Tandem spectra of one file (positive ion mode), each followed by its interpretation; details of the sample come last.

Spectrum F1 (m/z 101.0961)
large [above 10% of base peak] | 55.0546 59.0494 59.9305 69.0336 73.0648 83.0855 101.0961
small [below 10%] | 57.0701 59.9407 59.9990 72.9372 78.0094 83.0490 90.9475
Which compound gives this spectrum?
C6H13O+; most likely C6H12O as [M+H]+. No structure assigned. RT = 2 s.
Peak assignments: 55.0546 C4H7+; 59.0494 C3H7O+; 73.0648 C4H9O+; 83.0855 C6H11+; 101.0961 C6H13O+ (precursor)

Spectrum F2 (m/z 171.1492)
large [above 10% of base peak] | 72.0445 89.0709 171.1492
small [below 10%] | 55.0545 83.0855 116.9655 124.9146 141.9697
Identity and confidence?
C9H19N2O+; most likely C9H18N2O as [M+H]+. No structure assigned. RT = 15 s.
Ranked candidates for C9H18N2O [M+H]+: 3-Cyclohexyl-1,1-dimethylurea, CN(C)C(=O)NC1CCCCC1 (28%); something else (72%)
Peak assignments: 55.0545 C4H7+; 72.0445 C3H6NO+; 83.0855 C6H11+; 89.0709 C3H9N2O+; 171.1492 C9H19N2O+ (precursor)

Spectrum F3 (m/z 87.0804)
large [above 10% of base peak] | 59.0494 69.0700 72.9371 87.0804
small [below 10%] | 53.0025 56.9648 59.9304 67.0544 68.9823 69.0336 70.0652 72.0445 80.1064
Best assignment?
C5H11O+; most likely C5H10O as [M+H]+. No structure assigned. Likely class: Organooxygen compounds. RT = 35 s.
Ranked candidates for C5H10O [M+H]+: Cyclopentanol, OC1CCCC1 (19%); 2-methyl-3-buten-2-ol, C=CC(C)(C)O (5%); something else (76%)
Peak assignments: 59.0494 C3H7O+; 69.0700 C5H9+; 87.0804 C5H11O+ (precursor)

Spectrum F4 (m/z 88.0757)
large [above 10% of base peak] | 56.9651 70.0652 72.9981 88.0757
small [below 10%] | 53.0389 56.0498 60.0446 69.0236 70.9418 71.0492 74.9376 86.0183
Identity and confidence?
The ion is C4H10NO+. Possibly formed in the source. RT = 40 s.
Peak assignments: 56.0498 C3H6N+; 60.0446 C2H6NO+; 70.0652 C4H8N+; 71.0492 C4H7O+; 88.0757 C4H10NO+ (precursor)

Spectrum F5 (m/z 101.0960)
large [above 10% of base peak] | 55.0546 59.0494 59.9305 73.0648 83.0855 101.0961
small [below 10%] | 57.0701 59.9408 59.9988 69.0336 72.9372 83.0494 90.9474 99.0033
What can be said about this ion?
C6H13O+; most likely C6H12O as [M+H]+. No structure assigned. RT = 51 s.
Peak assignments: 55.0546 C4H7+; 57.0701 C4H9+; 59.0494 C3H7O+; 73.0648 C4H9O+; 83.0855 C6H11+; 101.0961 C6H13O+ (precursor)

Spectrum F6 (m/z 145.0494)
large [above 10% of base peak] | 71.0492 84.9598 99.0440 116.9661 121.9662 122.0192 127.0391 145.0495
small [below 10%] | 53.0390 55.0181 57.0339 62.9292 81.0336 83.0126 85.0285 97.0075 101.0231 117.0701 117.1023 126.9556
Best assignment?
The ion is C6H9O4+. RT = 51 s.
Peak assignments: 71.0492 C4H7O+; 81.0336 C5H5O+; 83.0126 C4H3O2+; 85.0285 C4H5O2+; 99.0440 C5H7O2+; 127.0391 C6H7O3+; 145.0495 C6H9O4+ (precursor)

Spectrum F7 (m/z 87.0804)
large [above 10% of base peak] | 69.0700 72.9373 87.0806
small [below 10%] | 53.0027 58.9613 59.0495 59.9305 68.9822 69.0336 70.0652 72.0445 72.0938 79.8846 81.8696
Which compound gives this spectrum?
C5H11O+; most likely C5H10O as [M+H]+. No structure assigned. Likely class: Organooxygen compounds. RT = 66 s.
Ranked candidates for C5H10O [M+H]+: Cyclopentanol, OC1CCCC1 (18%); 2-methyl-3-buten-2-ol, C=CC(C)(C)O (5%); something else (77%)
Peak assignments: 59.0495 C3H7O+; 69.0700 C5H9+; 87.0806 C5H11O+ (precursor)

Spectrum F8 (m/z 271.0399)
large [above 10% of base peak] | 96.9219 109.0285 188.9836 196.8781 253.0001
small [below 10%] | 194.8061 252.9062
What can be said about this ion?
No confident match or formula. RT = 88 s

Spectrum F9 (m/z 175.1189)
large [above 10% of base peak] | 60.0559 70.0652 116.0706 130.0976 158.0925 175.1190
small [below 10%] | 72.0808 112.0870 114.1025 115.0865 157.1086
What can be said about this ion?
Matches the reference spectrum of Arginine. Formula C6H14N4O2, ion [M+H]+, structure N=C(N)NCCCC(N)C(=O)O. Class: Organic acids and derivatives > Carboxylic acids and derivatives. RT = 89 s.
Peak assignments: 70.0652 C4H8N+; 72.0808 C4H10N+; 112.0870 C5H10N3+; 114.1025 C5H12N3+; 115.0865 C5H11N2O+; 116.0706 C5H10NO2+; 130.0976 C5H12N3O+; 157.1086 C6H13N4O+; 158.0925 C6H12N3O2+; 175.1190 C6H15N4O2+ (precursor)

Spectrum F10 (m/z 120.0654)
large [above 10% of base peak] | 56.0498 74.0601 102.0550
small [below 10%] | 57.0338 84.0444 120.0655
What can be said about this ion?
C4H10NO3+; most likely C4H9NO3 as [M+H]+. No structure assigned. Likely class: Carboxylic acids and derivatives. RT = 92 s.
Ranked candidates for C4H9NO3 [M+H]+: threonine, CC(O)C(N)C(=O)O (10%); something else (90%)
Peak assignments: 56.0498 C3H6N+; 74.0601 C3H8NO+; 102.0550 C4H8NO2+; 120.0655 C4H10NO3+ (precursor)

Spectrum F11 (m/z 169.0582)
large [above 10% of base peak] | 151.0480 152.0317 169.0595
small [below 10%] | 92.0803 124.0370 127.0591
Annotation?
Glutamine, NC(=O)CCC(N)C(=O)O; C5H10N2O3, [M+Na]+. No standard was run. Likely class: Carboxylic acids and derivatives. RT = 93 s.
Ranked candidates for C5H10N2O3 [M+Na]+: Glutamine, NC(=O)CCC(N)C(=O)O (94%); something else (6%)
Peak assignments: 124.0370 C4H7NNaO2+; 151.0480 C5H8N2NaO2+; 152.0317 C5H7NNaO3+; 169.0595 C5H10N2NaO3+ (precursor)

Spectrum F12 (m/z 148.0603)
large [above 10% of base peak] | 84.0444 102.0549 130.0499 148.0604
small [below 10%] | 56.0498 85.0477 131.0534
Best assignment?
[M+H]+ of glutamic acid (C5H9NO4); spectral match. NC(CCC(=O)O)C(=O)O. (Organic acids and derivatives > Carboxylic acids and derivatives). RT = 93 s.
Peak assignments: 56.0498 C3H6N+; 84.0444 C4H6NO+; 102.0549 C4H8NO2+; 130.0499 C5H8NO3+; 148.0604 C5H10NO4+ (precursor)

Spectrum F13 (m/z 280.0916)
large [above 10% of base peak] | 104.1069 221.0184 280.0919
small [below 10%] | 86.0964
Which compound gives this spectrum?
Glycero-3-phosphocholine, C[N+](C)(C)CCOP(=O)([O-])OCC(O)CO; C8H20NO6P, [M+Na]+. No standard was run. Likely class: Glycerophospholipids. RT = 94 s.
Ranked candidates for C8H20NO6P [M+Na]+: Glycero-3-phosphocholine, C[N+](C)(C)CCOP(=O)([O-])OCC(O)CO (98%); something else (2%)
Peak assignments: 86.0964 C5H12N+; 104.1069 C5H14NO+ choline; 221.0184 C5H11NaO6P+; 280.0919 C8H20NNaO6P+ (precursor)

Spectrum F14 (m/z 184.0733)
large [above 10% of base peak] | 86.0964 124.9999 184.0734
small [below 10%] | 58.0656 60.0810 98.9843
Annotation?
Phosphocholine, C[N+](C)(C)CCOP(=O)([O-])O; C5H15NO4P, [M]+. No standard was run. RT = 95 s.
Ranked candidates for C5H14NO4P [M]+: Phosphocholine, C[N+](C)(C)CCOP(=O)([O-])O (97%); something else (3%)
Peak assignments: 60.0810 C3H10N+ protonated trimethylamine; 86.0964 C5H12N+; 124.9999 C2H6O4P+; 184.0734 C5H15NO4P+ (precursor)

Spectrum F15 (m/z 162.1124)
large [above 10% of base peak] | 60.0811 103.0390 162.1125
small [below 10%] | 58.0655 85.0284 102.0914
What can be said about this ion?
The ion is C7H16NO3+. RT = 98 s.
Peak assignments: 58.0655 C3H8N+; 60.0811 C3H10N+; 85.0284 C4H5O2+; 102.0914 C5H12NO+; 103.0390 C4H7O3+; 162.1125 C7H16NO3+ (precursor)

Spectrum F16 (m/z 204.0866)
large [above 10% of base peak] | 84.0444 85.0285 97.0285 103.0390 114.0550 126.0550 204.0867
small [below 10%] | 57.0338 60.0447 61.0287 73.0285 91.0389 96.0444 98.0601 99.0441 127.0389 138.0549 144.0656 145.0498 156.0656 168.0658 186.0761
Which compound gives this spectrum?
The ion is C8H14NO5+. Likely class: Organooxygen compounds. RT = 99 s.
Peak assignments: 60.0447 C2H6NO+; 61.0287 C2H5O2+; 84.0444 C4H6NO+; 85.0285 C4H5O2+; 96.0444 C5H6NO+; 97.0285 C5H5O2+; 99.0441 C5H7O2+; 103.0390 C4H7O3+; 114.0550 C5H8NO2+; 126.0550 C6H8NO2+; 127.0389 C6H7O3+; 144.0656 C6H10NO3+; 145.0498 C6H9O4+; 156.0656 C7H10NO3+; 168.0658 C8H10NO3+; 186.0761 C8H12NO4+; 204.0867 C8H14NO5+ (precursor)

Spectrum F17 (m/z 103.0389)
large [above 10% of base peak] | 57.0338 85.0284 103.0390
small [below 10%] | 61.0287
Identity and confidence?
The ion is C4H7O3+. Possibly formed in the source. RT = 99 s.
Peak assignments: 57.0338 C3H5O+; 61.0287 C2H5O2+; 85.0284 C4H5O2+; 103.0390 C4H7O3+ (precursor)

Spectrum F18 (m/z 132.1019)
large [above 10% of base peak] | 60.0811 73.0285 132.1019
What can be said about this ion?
The ion is C6H14NO2+. Likely class: Organonitrogen compounds. RT = 101 s.
Ranked candidates for C6H14NO2 [M]+: 2-formyloxyethyl(trimethyl)azanium, C[N+](C)(C)CCOC=O (46%); something else (54%)
Peak assignments: 60.0811 C3H10N+; 73.0285 C3H5O2+; 132.1019 C6H14NO2+ (precursor)

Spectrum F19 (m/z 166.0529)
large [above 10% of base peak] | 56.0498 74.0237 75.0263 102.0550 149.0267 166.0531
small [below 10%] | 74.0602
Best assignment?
Putatively Methionine sulfoxide (C5H11NO3S, [M+H]+): CS(=O)CCC(N)C(=O)O. Compound class: Carboxylic acids and derivatives. RT = 101 s.
Peak assignments: 56.0498 C3H6N+; 74.0237 C2H4NO2+; 74.0602 C3H8NO+; 102.0550 C4H8NO2+; 149.0267 C5H9O3S+; 166.0531 C5H12NO3S+ (precursor)

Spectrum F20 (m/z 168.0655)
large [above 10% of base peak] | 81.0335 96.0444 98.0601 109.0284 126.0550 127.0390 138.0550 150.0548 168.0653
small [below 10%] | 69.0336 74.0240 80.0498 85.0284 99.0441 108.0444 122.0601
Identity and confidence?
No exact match. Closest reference: N-acetylglucosamine, CC(=O)NC1C(O)OC(CO)C(O)C1O ([M+H-2H2O]+ 186.0761), shifted by -18.0106 (-H2O). 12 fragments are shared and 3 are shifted. That gives C8H10NO3+. Treat the relationship as a lead only. RT = 103 s.
Peak assignments: 69.0336 C4H5O+; 80.0498 C5H6N+; 81.0335 C5H5O+; 96.0444 C5H6NO+; 98.0601 C5H8NO+; 99.0441 C5H7O2+; 108.0444 C6H6NO+; 109.0284 C6H5O2+; 126.0550 C6H8NO2+; 127.0390 C6H7O3+; 138.0550 C7H8NO2+; 150.0548 C8H8NO2+; 168.0653 C8H10NO3+ (precursor)

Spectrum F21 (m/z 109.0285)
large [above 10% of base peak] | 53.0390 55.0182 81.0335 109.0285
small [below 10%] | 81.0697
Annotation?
The ion is C6H5O2+. RT = 106 s.
Ranked candidates: 1,4-benzoquinone, O=C1C=CC(=O)C=C1 as [M+H]+ (27%); 5-Hydroxymethyl-2-furancarboxaldehyde, O=Cc1ccc(CO)o1 as [M+H-H2O]+ (10%); 1,2-Benzoquinone, O=C1C=CC=CC1=O as [M+H]+ (6%); something else (57%)
Peak assignments: 53.0390 C4H5+; 55.0182 C3H3O+; 81.0335 C5H5O+; 109.0285 C6H5O2+ (precursor)

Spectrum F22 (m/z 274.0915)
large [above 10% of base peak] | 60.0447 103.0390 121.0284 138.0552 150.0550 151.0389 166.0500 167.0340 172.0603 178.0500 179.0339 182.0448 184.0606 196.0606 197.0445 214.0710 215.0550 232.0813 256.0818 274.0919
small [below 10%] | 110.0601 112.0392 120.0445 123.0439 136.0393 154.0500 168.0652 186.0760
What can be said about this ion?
The ion is C11H16NO7+. Likely class: Organooxygen compounds. RT = 107 s.
Peak assignments: 60.0447 C2H6NO+; 103.0390 C4H7O3+; 110.0601 C6H8NO+; 112.0392 C5H6NO2+; 120.0445 C7H6NO+; 121.0284 C7H5O2+; 123.0439 C7H7O2+; 136.0393 C7H6NO2+; 138.0552 C7H8NO2+; 150.0550 C8H8NO2+; 151.0389 C8H7O3+; 154.0500 C7H8NO3+; 166.0500 C8H8NO3+; 167.0340 C8H7O4+; 168.0652 C8H10NO3+; 172.0603 C7H10NO4+; 178.0500 C9H8NO3+; 179.0339 C9H7O4+; 182.0448 C8H8NO4+; 184.0606 C8H10NO4+; 186.0760 C8H12NO4+; 196.0606 C9H10NO4+; 197.0445 C9H9O5+; 214.0710 C9H12NO5+; 215.0550 C9H11O6+; 232.0813 C9H14NO6+; 256.0818 C11H14NO6+; 274.0919 C11H16NO7+ (precursor)

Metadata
Species: Homo sapiens
Preparation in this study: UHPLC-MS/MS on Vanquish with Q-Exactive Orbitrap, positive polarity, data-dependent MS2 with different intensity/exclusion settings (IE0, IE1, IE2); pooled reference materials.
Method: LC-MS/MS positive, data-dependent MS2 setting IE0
Material: breast milk
Title: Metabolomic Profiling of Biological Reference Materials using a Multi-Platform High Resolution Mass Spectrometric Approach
Tags: Metabolomics, Biofluid
Accession: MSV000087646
